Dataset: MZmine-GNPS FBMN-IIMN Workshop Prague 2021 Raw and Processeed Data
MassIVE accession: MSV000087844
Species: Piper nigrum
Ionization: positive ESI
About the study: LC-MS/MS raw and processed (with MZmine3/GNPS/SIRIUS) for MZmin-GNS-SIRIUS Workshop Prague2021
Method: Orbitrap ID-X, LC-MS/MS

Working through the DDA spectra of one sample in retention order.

{"Title": 1, "Pepmass": 174.1280, "Charge": "1+", "RtS": 751, "peak_list": {"55.9341": 12, "57.0697": [15, "C4H9+ loss of C8H7N"], "73.0281": 5, "79.0542": [7, "C6H7+ loss of C6H9N"], "81.0695": [4, "C6H9+ loss of C6H7N"], "91.0538": [18, "C7H7+ loss of C5H9N"], "91.9035": 5, "106.0648": [22, "C7H8N+ loss of C5H8"], "117.0570": [22, "C8H7N+•"], "118.0648": [74, "C8H8N+ loss of C4H8"], "130.0648": [17, "C9H8N+ loss of C3H8"], "131.0728": [19, "C9H9N+•"], "132.0804": [100, "C9H10N+ loss of C3H6"], "142.0769": 5, "144.0805": [43, "C10H10N+ loss of C2H6"], "145.0883": [30, "C10H11N+•"], "146.0960": [5, "C10H12N+ loss of C2H4"], "158.0960": [21, "C11H12N+ loss of CH4"], "159.1039": [23, "C11H13N+•"], "174.1275": [30, "C12H16N+ precursor"]}}
-> Likely formula C12H15N ([M+H]+, ion C12H16N+). Estimated probability 0.78.
Structure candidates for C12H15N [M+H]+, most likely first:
  2,2,4-Trimethyl-1,2-dihydroquinoline, CC1=CC(C)(C)Nc2ccccc21: 0.44
  2,2,3-trimethyl-1H-quinoline, CC1=Cc2ccccc2NC1(C)C: 0.06
  something else: 0.50

{"Title": 2, "Pepmass": 203.1796, "Charge": "1+", "RtS": 752, "peak_list": {"55.0540": [21, "C4H7+ loss of C11H16"], "57.0697": [6, "C4H9+ loss of C11H14"], "67.0539": [33, "C5H7+ loss of C10H16"], "69.0695": [19, "C5H9+ loss of C10H14"], "79.0539": [15, "C6H7+ loss of C9H16"], "81.0695": [39, "C6H9+ loss of C9H14"], "83.0852": [4, "C6H11+ loss of C9H12"], "91.0539": [29, "C7H7+ loss of C8H16"], "93.0695": [24, "C7H9+ loss of C8H14"], "95.0851": [45, "C7H11+ loss of C8H12"], "105.0695": [100, "C8H9+ loss of C7H14"], "107.0851": [22, "C8H11+ loss of C7H12"], "109.1008": [34, "C8H13+ loss of C7H10"], "119.0852": [60, "C9H11+ loss of C6H12"], "121.1008": [15, "C9H13+ loss of C6H10"], "123.1165": [6, "C9H15+ loss of C6H8"], "131.0852": [8, "C10H11+ loss of C5H12"], "133.1008": [35, "C10H13+ loss of C5H10"], "145.1009": [10, "C11H13+ loss of C4H10"], "147.1165": [36, "C11H15+ loss of C4H8"], "161.1321": [8, "C12H17+ loss of C3H6"]}}
-> Ion formula C15H23+; adduct and structure open. Estimated probability 1.00.

{"Title": 3, "Pepmass": 237.1852, "Charge": "1+", "RtS": 753, "peak_list": {"55.0540": [19, "C4H7+ loss of C11H18O2"], "69.0697": [9, "C5H9+ loss of C10H16O2"], "71.0488": [51, "C4H7O+ loss of C11H18O"], "72.0522": 18, "81.0695": [14, "C6H9+ loss of C9H16O2"], "82.0729": 14, "94.0726": 14, "95.0850": [18, "C7H11+ loss of C8H14O2"], "96.0884": 10, "99.0437": [100, "C5H7O2+ loss of C10H18"], "100.0471": 46, "105.0696": [11, "C8H9+ loss of C7H16O2"], "106.0731": 15, "107.0850": [13, "C8H11+ loss of C7H14O2"], "108.0885": 12, "110.1042": 8, "120.0891": 13, "121.1011": [9, "C9H13+ loss of C6H12O2"], "122.1047": 10, "160.1197": 17, "162.1354": 17, "180.1463": 9}}
-> Ion formula C15H25O2+; adduct and structure open. Estimated probability 1.00.
Structure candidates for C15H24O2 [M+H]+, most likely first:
  Epilubimin, C=C(C)C1CCC2(C1)C(C)CC(O)CC2C=O: 0.25
  7,11-dimethyltrideca-6,10-diene-2,5-dione, CCC(C)=CCCC(C)=CC(=O)CCC(C)=O: 0.08
  CC=CCC1C(CC(=O)CCC(C)=O)C1(C)C: 0.07
  something else: 0.60
